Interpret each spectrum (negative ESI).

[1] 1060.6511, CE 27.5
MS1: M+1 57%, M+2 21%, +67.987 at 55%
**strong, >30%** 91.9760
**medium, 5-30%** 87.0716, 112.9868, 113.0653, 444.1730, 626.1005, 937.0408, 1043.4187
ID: No annotation. Eluted at 1016 s.

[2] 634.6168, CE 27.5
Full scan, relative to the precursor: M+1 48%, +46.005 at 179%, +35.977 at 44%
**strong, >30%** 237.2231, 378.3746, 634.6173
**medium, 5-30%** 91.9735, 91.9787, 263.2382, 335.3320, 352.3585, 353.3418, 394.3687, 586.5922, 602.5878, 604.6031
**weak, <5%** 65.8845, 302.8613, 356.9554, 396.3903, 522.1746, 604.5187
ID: Composition C41H80NO3-; not identified further. Eluted at 1027 s.
Fragment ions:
m/z 237.2231 C16H29O-
m/z 263.2382 C18H31O-
m/z 335.3320 C23H43O-
m/z 352.3585 C23H46NO-
m/z 353.3418 C23H45O2-
m/z 378.3746 C25H48NO-
m/z 394.3687 C25H48NO2-
m/z 586.5922 C40H76NO- (loss of CH4O2)
m/z 602.5878 C40H76NO2- (loss of CH4O)
m/z 604.6031 C40H78NO2- (loss of CH2O)
m/z 634.6173 precursor

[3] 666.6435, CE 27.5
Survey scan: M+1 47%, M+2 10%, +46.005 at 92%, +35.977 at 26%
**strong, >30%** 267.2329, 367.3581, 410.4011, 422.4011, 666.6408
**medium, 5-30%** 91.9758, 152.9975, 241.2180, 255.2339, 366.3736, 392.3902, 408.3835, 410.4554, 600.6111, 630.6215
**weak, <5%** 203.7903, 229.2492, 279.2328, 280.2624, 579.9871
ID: Ion C42H84NO4-, likely [M-H]- of C42H85NO4; structure open. Likely class: Sphingolipids. Eluted at 1029 s.
Fragment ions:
m/z 241.2180 C15H29O2-
m/z 255.2339 C16H31O2-
m/z 267.2329 C17H31O2-
m/z 279.2328 C18H31O2-
m/z 366.3736 C24H48NO-
m/z 367.3581 C24H47O2-
m/z 392.3902 C26H50NO-
m/z 408.3835 C26H50NO2-
m/z 410.4011 C26H52NO2-
m/z 422.4011 C27H52NO2-
m/z 600.6111 C41H78NO- (loss of CH6O3)
m/z 630.6215 C42H80NO2- (loss of 2 H2O)
m/z 666.6408 precursor

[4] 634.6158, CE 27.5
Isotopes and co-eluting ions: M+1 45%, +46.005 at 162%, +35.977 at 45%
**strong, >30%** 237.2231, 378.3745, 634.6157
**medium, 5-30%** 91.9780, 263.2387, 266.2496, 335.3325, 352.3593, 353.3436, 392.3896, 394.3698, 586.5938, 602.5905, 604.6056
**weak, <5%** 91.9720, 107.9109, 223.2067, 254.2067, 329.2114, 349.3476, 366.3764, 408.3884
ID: Composition C41H80NO3-; not identified further. Eluted at 1049 s.
Fragment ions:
m/z 237.2231 C16H29O-
m/z 263.2387 C18H31O-
m/z 266.2496 C17H32NO-
m/z 335.3325 C23H43O-
m/z 352.3593 C23H46NO-
m/z 353.3436 C23H45O2-
m/z 366.3764 C24H48NO-
m/z 378.3745 C25H48NO-
m/z 392.3896 C26H50NO-
m/z 394.3698 C25H48NO2-
m/z 586.5938 C40H76NO- (loss of CH4O2)
m/z 602.5905 C40H76NO2- (loss of CH4O)
m/z 604.6056 C40H78NO2- (loss of CH2O)
m/z 634.6157 precursor

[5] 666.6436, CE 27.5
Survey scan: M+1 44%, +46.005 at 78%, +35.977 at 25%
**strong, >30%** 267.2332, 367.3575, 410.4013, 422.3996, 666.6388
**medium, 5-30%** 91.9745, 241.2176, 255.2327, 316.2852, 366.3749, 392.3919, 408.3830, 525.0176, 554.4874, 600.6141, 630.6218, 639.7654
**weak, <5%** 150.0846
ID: Ion C42H84NO4-, likely [M-H]- of C42H85NO4; structure open. Eluted at 1051 s.
Fragment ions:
m/z 241.2176 C15H29O2-
m/z 255.2327 C16H31O2-
m/z 267.2332 C17H31O2-
m/z 316.2852 C18H38NO3-
m/z 366.3749 C24H48NO-
m/z 367.3575 C24H47O2-
m/z 392.3919 C26H50NO-
m/z 408.3830 C26H50NO2-
m/z 410.4013 C26H52NO2-
m/z 422.3996 C27H52NO2-
m/z 600.6141 C41H78NO- (loss of CH6O3)
m/z 630.6218 C42H80NO2- (loss of 2 H2O)
m/z 666.6388 precursor

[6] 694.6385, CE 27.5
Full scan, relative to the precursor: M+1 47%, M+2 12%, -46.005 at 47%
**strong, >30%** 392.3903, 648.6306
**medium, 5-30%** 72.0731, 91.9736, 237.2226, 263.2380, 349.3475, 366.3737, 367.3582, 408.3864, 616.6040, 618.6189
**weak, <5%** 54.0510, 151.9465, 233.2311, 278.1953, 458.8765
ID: Composition C43H84NO5-; not identified further. Likely class: Sphingolipids. Eluted at 1063 s.
Fragment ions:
m/z 237.2226 C16H29O-
m/z 263.2380 C18H31O-
m/z 349.3475 C24H45O-
m/z 366.3737 C24H48NO-
m/z 367.3582 C24H47O2-
m/z 392.3903 C26H50NO-
m/z 408.3864 C26H50NO2-
m/z 616.6040 C41H78NO2- (loss of C2H6O3)
m/z 618.6189 C41H80NO2- (loss of C2H4O3)
m/z 648.6306 C42H82NO3- (loss of CH2O2)

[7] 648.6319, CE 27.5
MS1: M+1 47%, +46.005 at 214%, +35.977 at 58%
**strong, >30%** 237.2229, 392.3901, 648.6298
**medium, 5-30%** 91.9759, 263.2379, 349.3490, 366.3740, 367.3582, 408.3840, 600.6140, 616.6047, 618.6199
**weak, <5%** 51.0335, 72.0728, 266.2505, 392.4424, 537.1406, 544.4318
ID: [M-H]- of C42H83NO3. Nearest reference: Cer 42:1;O2; the fit is partial. Possibly an in-source product of scan 6. Eluted at 1063 s.
Fragment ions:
m/z 237.2229 C16H29O-
m/z 263.2379 C18H31O-
m/z 266.2505 C17H32NO-
m/z 349.3490 C24H45O-
m/z 366.3740 C24H48NO-
m/z 367.3582 C24H47O2-
m/z 392.3901 C26H50NO-
m/z 408.3840 C26H50NO2-
m/z 648.6298 precursor

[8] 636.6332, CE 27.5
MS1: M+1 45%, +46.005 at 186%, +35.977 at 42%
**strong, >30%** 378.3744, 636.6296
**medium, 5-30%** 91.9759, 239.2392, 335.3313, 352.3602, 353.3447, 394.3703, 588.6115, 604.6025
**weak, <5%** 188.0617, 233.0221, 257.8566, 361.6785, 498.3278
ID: Ion C41H82NO3-, likely [M-H]- of C41H83NO3; structure open. Eluted at 1071 s.
Fragment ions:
m/z 239.2392 C16H31O-
m/z 335.3313 C23H43O-
m/z 352.3602 C23H46NO-
m/z 353.3447 C23H45O2-
m/z 378.3744 C25H48NO-
m/z 394.3703 C25H48NO2-
m/z 588.6115 C40H78NO- (loss of CH4O2)
m/z 604.6025 C40H78NO2- (loss of CH4O)
m/z 636.6296 precursor

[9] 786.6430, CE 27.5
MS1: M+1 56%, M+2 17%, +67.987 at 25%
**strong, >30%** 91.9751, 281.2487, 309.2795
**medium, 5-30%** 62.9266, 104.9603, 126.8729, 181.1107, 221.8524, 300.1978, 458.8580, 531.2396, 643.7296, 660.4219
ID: Unassigned. Eluted at 1074 s.

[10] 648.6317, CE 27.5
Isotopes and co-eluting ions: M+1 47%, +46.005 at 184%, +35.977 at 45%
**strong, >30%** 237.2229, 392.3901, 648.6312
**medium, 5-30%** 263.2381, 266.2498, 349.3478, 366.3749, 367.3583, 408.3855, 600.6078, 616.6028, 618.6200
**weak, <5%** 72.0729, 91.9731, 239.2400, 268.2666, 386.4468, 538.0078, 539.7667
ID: C42H83NO3, seen as [M-H]-: Cer 42:1;O2. Eluted at 1085 s.
Fragment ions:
m/z 237.2229 C16H29O-
m/z 263.2381 C18H31O-
m/z 266.2498 C17H32NO-
m/z 268.2666 C17H34NO-
m/z 349.3478 C24H45O-
m/z 366.3749 C24H48NO-
m/z 367.3583 C24H47O2-
m/z 392.3901 C26H50NO-
m/z 408.3855 C26H50NO2-
m/z 616.6028 C41H78NO2- (loss of CH4O)
m/z 648.6312 precursor

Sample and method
Source: Mus musculus
Instrument: Thermo Q Exactive Orbitrap
Treatment: vehicle
Medium: linoleic acid-enriched diet
Material: blood plasma
This injection: diet: LA; chromatography: Reversed phase; Thermo Acclaim C30 (150 x 2.1mm,3um)
Project: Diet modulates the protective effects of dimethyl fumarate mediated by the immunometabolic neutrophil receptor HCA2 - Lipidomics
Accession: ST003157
